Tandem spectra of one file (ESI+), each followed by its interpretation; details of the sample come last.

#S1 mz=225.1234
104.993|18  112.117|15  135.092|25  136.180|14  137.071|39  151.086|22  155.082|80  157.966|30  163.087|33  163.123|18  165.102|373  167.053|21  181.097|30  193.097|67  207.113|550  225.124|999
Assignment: Ion C11H17N2O3+, likely [M+H]+ of C11H16N2O3; structure open. Estimated probability 0.71. Retention 2.2 min.
Fragment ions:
135.092 = C8H11N2+ loss of C3H6O3
137.071 = C7H9N2O+ loss of C4H8O2
151.086 = C8H11N2O+ loss of C3H6O2
155.082 = C7H11N2O2+ loss of C4H6O
163.087 = C9H11N2O+ loss of C2H6O2
165.102 = C9H13N2O+ loss of C2H4O2
181.097 = C9H13N2O2+ loss of C2H4O
193.097 = C10H13N2O2+ loss of CH4O
207.113 = C11H15N2O2+ loss of H2O
225.124 = precursor

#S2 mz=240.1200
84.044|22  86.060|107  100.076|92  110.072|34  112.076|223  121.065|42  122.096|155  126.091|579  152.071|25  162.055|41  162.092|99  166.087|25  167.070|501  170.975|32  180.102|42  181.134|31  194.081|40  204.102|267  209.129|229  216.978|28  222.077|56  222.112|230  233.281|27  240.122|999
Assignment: Ion C10H19NNaO4+, likely [M+Na]+ of C10H19NO4; structure open. Likely class: Carboxylic acids and derivatives. Another ion of the same compound would help confirm this. Estimated probability 0.92. Retention 1.8 min.
Fragment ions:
86.060 = C4H8NO+
100.076 = C5H10NO+
112.076 = C6H10NO+
121.065 = C8H9O+
122.096 = C8H12N+
126.091 = C7H12NO+
152.071 = C8H10NO2+ loss of C2H9NaO2
162.092 = C10H12NO+ loss of H7NaO3
166.087 = C9H12NO2+ loss of CH7NaO2
167.070 = C9H11O3+ loss of CH8NNaO
180.102 = C10H14NO2+ loss of H5NaO2
240.122 = precursor

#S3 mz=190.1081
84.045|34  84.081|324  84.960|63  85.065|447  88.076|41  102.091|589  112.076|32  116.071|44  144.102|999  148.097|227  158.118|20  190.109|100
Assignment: Composition C8H16NO4+; not identified further. Estimated probability 1.00. Retention 1.9 min.
Fragment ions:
84.081 = C5H10N+
85.065 = C5H9O+
88.076 = C4H10NO+
102.091 = C5H12NO+ loss of C3H4O3
116.071 = C5H10NO2+ loss of C3H6O2
144.102 = C7H14NO2+ loss of CH2O2
148.097 = C6H14NO3+ loss of C2H2O
190.109 = precursor

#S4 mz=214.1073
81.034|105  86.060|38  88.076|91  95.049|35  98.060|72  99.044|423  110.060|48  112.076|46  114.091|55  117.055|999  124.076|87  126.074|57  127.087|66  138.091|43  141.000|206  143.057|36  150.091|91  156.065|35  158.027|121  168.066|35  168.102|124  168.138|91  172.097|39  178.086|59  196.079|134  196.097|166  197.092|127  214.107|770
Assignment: Composition C10H16NO4+; not identified further. Estimated probability 0.99. Retention 1.7 min.
Fragment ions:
81.034 = C5H5O+
88.076 = C4H10NO+
98.060 = C5H8NO+
99.044 = C5H7O2+
110.060 = C6H8NO+
112.076 = C6H10NO+
114.091 = C6H12NO+
117.055 = C5H9O3+ loss of C5H7NO
124.076 = C7H10NO+ loss of C3H6O3
138.091 = C8H12NO+ loss of C2H4O3
150.091 = C9H12NO+ loss of CH2O2 + H2O
168.102 = C9H14NO2+ loss of CH2O2
178.086 = C10H12NO2+ loss of 2 H2O
196.097 = C10H14NO3+ loss of H2O
214.107 = precursor

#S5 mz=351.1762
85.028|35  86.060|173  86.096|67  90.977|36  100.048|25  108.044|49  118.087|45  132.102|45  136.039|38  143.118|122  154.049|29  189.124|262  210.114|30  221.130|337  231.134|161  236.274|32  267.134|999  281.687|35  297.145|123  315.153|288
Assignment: Ion C14H27N2O8+, likely [M+H]+ of C14H26N2O8; structure open. Likely class: Carboxylic acids and derivatives. Estimated probability 0.95. Retention 2.4 min.
Fragment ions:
86.060 = C4H8NO+
86.096 = C5H12N+
108.044 = C6H6NO+
118.087 = C5H12NO2+
132.102 = C6H14NO2+
143.118 = C7H15N2O+
189.124 = C8H17N2O3+
221.130 = C12H17N2O2+
231.134 = C10H19N2O4+
267.134 = C13H19N2O4+ loss of CH8O4
297.145 = C14H21N2O5+ loss of 3 H2O

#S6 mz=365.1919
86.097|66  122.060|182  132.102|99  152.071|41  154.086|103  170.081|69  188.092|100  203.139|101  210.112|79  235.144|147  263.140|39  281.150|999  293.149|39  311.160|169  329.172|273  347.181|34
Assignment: Ion C15H29N2O8+, likely [M+H]+ of C15H28N2O8; structure open. Likely class: Carboxylic acids and derivatives. Estimated probability 0.97. Retention 2.4 min.
Fragment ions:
86.097 = C5H12N+
122.060 = C7H8NO+
132.102 = C6H14NO2+
152.071 = C8H10NO2+
154.086 = C8H12NO2+
170.081 = C8H12NO3+
188.092 = C8H14NO4+
203.139 = C9H19N2O3+
235.144 = C13H19N2O2+
281.150 = C14H21N2O4+ loss of CH8O4
311.160 = C15H23N2O5+ loss of 3 H2O
329.172 = C15H25N2O6+ loss of 2 H2O

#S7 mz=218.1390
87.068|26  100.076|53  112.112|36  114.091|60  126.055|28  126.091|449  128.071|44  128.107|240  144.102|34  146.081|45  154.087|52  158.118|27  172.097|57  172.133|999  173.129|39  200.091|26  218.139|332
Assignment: Composition C10H20NO4+; not identified further. Likely class: Carboxylic acids and derivatives. Estimated probability 1.00. Retention 2.1 min.
Fragment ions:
100.076 = C5H10NO+
114.091 = C6H12NO+
126.091 = C7H12NO+ loss of C3H8O3
128.071 = C6H10NO2+ loss of C4H10O2
128.107 = C7H14NO+ loss of C3H6O3
146.081 = C6H12NO3+ loss of C4H8O
154.087 = C8H12NO2+ loss of C2H8O2
172.097 = C8H14NO3+ loss of C2H6O
172.133 = C9H18NO2+ loss of CH2O2
218.139 = precursor

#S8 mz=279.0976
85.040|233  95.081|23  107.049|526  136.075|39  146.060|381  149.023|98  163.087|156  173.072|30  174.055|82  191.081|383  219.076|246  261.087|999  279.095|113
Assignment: Ion C13H15N2O5+, likely [M+H]+ of C13H14N2O5; structure open. Likely class: Carboxylic acids and derivatives. Estimated probability 0.99. Retention 2.6 min.
Fragment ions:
85.040 = C3H5N2O+
107.049 = C7H7O+
146.060 = C9H8NO+
149.023 = C8H5O3+
163.087 = C9H11N2O+
174.055 = C10H8NO2+
191.081 = C10H11N2O2+ loss of C3H4O3
219.076 = C11H11N2O3+ loss of C2H4O2
261.087 = C13H13N2O4+ loss of H2O
279.095 = precursor
Candidates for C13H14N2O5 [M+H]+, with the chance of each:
O=C(O)CC1NC(=O)C(Cc2ccc(O)cc2)NC1=O (in silico), p=0.19
other, p=0.81

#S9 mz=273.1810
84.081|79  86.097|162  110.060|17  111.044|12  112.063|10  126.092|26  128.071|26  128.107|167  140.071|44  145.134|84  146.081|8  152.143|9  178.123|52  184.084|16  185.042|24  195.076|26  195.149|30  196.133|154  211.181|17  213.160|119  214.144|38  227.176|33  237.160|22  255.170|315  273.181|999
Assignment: Ion C13H25N2O4+, likely [M+H]+ of C13H24N2O4; structure open. Estimated probability 0.98. Retention 2.0 min.
Fragment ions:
84.081 = C5H10N+
86.097 = C5H12N+
110.060 = C6H8NO+
126.092 = C7H12NO+
128.071 = C6H10NO2+
128.107 = C7H14NO+
140.071 = C7H10NO2+
145.134 = C7H17N2O+
178.123 = C11H16NO+ loss of C2H9NO3
195.149 = C11H19N2O+ loss of C2H6O3
196.133 = C11H18NO2+ loss of C2H7NO2
211.181 = C12H23N2O+ loss of CH2O3
213.160 = C11H21N2O2+ loss of C2H4O2
214.144 = C11H20NO3+ loss of C2H5NO
227.176 = C12H23N2O2+ loss of CH2O2
237.160 = C13H21N2O2+ loss of 2 H2O
255.170 = C13H23N2O3+ loss of H2O
273.181 = precursor
Candidates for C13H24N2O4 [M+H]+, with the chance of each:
CC(=O)NCCCCCNC(=O)CCCCC(=O)O (in silico), p=0.19
other, p=0.81

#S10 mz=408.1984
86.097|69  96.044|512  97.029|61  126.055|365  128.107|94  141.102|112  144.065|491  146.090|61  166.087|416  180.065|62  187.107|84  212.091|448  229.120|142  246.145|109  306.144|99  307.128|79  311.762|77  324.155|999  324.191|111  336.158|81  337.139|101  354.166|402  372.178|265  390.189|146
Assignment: Ion C16H30N3O9+, likely [M+H]+ of C16H29N3O9; structure open. Estimated probability 0.97. Retention 2.2 min.
Fragment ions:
86.097 = C5H12N+
96.044 = C5H6NO+
97.029 = C5H5O2+
126.055 = C6H8NO2+
128.107 = C7H14NO+
141.102 = C7H13N2O+
144.065 = C6H10NO3+
166.087 = C9H12NO2+
180.065 = C9H10NO3+
187.107 = C8H15N2O3+
212.091 = C10H14NO4+
229.120 = C10H17N2O4+
246.145 = C10H20N3O4+
306.144 = C15H20N3O4+
307.128 = C15H19N2O5+
324.155 = C15H22N3O5+ loss of CH8O4
336.158 = C16H22N3O5+ loss of H8O4
337.139 = C16H21N2O6+ loss of H9NO3
354.166 = C16H24N3O6+ loss of 3 H2O
372.178 = C16H26N3O7+ loss of 2 H2O
390.189 = C16H28N3O8+ loss of H2O

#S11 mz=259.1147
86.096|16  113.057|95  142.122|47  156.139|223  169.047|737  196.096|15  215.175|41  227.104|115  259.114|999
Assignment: No confident match or formula. Retention 1.8 min.

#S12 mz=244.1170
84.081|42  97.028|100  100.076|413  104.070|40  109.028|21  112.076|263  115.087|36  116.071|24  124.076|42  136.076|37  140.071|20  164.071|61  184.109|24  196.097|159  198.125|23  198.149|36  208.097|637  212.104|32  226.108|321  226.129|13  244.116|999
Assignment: Not annotated. Retention 2.3 min.

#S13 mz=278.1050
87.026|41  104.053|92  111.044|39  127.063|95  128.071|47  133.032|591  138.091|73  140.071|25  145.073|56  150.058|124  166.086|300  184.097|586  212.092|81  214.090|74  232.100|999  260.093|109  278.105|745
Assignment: Ion C11H20NO5S+, likely [M+H]+ of C11H19NO5S; structure open. Likely class: Carboxylic acids and derivatives. Estimated probability 0.98. Retention 1.7 min.
Fragment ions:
87.026 = C4H7S+
104.053 = C4H10NS+
128.071 = C6H10NO2+
133.032 = C5H9O2S+
138.091 = C8H12NO+
150.058 = C5H12NO2S+
166.086 = C9H12NO2+
184.097 = C9H14NO3+ loss of C2H6O2S
212.092 = C10H14NO4+ loss of CH6OS
214.090 = C10H16NO2S+ loss of CH2O2 + H2O
232.100 = C10H18NO3S+ loss of CH2O2
278.105 = precursor

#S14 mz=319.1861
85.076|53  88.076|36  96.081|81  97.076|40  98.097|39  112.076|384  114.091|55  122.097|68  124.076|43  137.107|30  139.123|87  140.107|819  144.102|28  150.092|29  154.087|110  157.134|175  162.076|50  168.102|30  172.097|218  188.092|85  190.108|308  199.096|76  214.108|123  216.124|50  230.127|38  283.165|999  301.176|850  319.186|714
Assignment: Ion C14H27N2O6+, likely [M+H]+ of C14H26N2O6; structure open. Estimated probability 0.76. Retention 1.7 min.
Fragment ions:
85.076 = C4H9N2+
96.081 = C6H10N+
112.076 = C6H10NO+
114.091 = C6H12NO+
122.097 = C8H12N+
124.076 = C7H10NO+
139.123 = C8H15N2+
140.107 = C8H14NO+
154.087 = C8H12NO2+
157.134 = C8H17N2O+
162.076 = C6H12NO4+
172.097 = C8H14NO3+
188.092 = C8H14NO4+
190.108 = C8H16NO4+
199.096 = C10H15O4+
214.108 = C10H16NO4+
216.124 = C10H18NO4+
283.165 = C14H23N2O4+ loss of 2 H2O
301.176 = C14H25N2O5+ loss of H2O
319.186 = precursor

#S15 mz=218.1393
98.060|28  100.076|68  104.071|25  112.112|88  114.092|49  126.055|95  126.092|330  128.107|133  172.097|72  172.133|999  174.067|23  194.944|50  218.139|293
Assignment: Composition C10H20NO4+; not identified further. Likely class: Carboxylic acids and derivatives. Estimated probability 1.00. Retention 2.6 min.
Fragment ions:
100.076 = C5H10NO+
112.112 = C7H14N+
114.092 = C6H12NO+
126.092 = C7H12NO+ loss of C3H8O3
128.107 = C7H14NO+ loss of C3H6O3
172.097 = C8H14NO3+ loss of C2H6O
172.133 = C9H18NO2+ loss of CH2O2
218.139 = precursor

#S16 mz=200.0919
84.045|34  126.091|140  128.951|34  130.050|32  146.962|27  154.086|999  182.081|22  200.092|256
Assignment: Composition C9H14NO4+; not identified further. Likely class: Carboxylic acids and derivatives. Estimated probability 1.00. Retention 2.4 min.
Fragment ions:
126.091 = C7H12NO+ loss of C2H2O3
154.086 = C8H12NO2+ loss of CH2O2
200.092 = precursor

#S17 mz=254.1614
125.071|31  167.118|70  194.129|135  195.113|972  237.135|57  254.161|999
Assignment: Composition C11H20N5O2+; not identified further. Likely class: Carboxylic acids and derivatives. Estimated probability 1.00. Retention 2.4 min.
Fragment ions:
167.118 = C9H15N2O+ loss of C2H5N3O
194.129 = C10H16N3O+ loss of CH4N2O
195.113 = C10H15N2O2+ loss of CH5N3
237.135 = C11H17N4O2+ loss of NH3
254.161 = precursor

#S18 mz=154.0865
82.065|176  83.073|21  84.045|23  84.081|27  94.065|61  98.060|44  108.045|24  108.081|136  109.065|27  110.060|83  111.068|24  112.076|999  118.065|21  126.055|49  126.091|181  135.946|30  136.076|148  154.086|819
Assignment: Composition C8H12NO2+; not identified further. Estimated probability 1.00. Retention 2.2 min.
Fragment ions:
82.065 = C5H8N+ loss of C3H4O2
94.065 = C6H8N+ loss of C2H4O2
98.060 = C5H8NO+ loss of C3H4O
108.081 = C7H10N+ loss of CH2O2
110.060 = C6H8NO+ loss of C2H4O
112.076 = C6H10NO+ loss of C2H2O
126.055 = C6H8NO2+ loss of C2H4
126.091 = C7H12NO+ loss of CO
136.076 = C8H10NO+ loss of H2O
154.086 = precursor

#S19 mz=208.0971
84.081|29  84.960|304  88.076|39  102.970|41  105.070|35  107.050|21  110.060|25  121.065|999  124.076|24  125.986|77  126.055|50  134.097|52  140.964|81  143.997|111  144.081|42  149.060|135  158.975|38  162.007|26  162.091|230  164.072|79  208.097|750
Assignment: Composition C11H14NO3+; not identified further. Estimated probability 0.95. Retention 2.1 min.
Fragment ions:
121.065 = C8H9O+ loss of C3H5NO2
126.055 = C6H8NO2+ loss of C5H6O
134.097 = C9H12N+ loss of C2H2O3
144.081 = C10H10N+ loss of CH2O2 + H2O
149.060 = C9H9O2+ loss of C2H5NO
162.091 = C10H12NO+ loss of CH2O2
164.072 = C9H10NO2+ loss of C2H4O
208.097 = precursor

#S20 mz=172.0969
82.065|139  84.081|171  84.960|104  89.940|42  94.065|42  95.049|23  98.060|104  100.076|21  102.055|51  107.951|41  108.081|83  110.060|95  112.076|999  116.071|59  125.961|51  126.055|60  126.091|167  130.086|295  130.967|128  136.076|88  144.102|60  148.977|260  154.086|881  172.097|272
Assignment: Composition C8H14NO3+; not identified further. Estimated probability 1.00. Retention 2.1 min.
Fragment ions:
82.065 = C5H8N+ loss of C3H6O3
84.081 = C5H10N+ loss of C3H4O3
94.065 = C6H8N+ loss of C2H6O3
98.060 = C5H8NO+ loss of C3H6O2
102.055 = C4H8NO2+ loss of C4H6O
108.081 = C7H10N+ loss of CH2O2 + H2O
110.060 = C6H8NO+ loss of C2H6O2
112.076 = C6H10NO+ loss of C2H4O2
116.071 = C5H10NO2+ loss of C3H4O
126.055 = C6H8NO2+ loss of C2H6O
126.091 = C7H12NO+ loss of CH2O2
130.086 = C6H12NO2+ loss of C2H2O
136.076 = C8H10NO+ loss of 2 H2O
144.102 = C7H14NO2+ loss of CO
154.086 = C8H12NO2+ loss of H2O
172.097 = precursor

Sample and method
Organism or sample type: Fusarium culmorum and Serratia plymuthica
Acquired on: Q-Exactive
Study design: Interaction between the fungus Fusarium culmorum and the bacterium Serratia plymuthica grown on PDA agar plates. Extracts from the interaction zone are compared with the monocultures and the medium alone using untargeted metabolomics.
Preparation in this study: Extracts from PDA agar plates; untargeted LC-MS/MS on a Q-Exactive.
Treatment: co-culture interaction zone
Medium: PDA agar
Title: Fusarium - Serratia Interaction
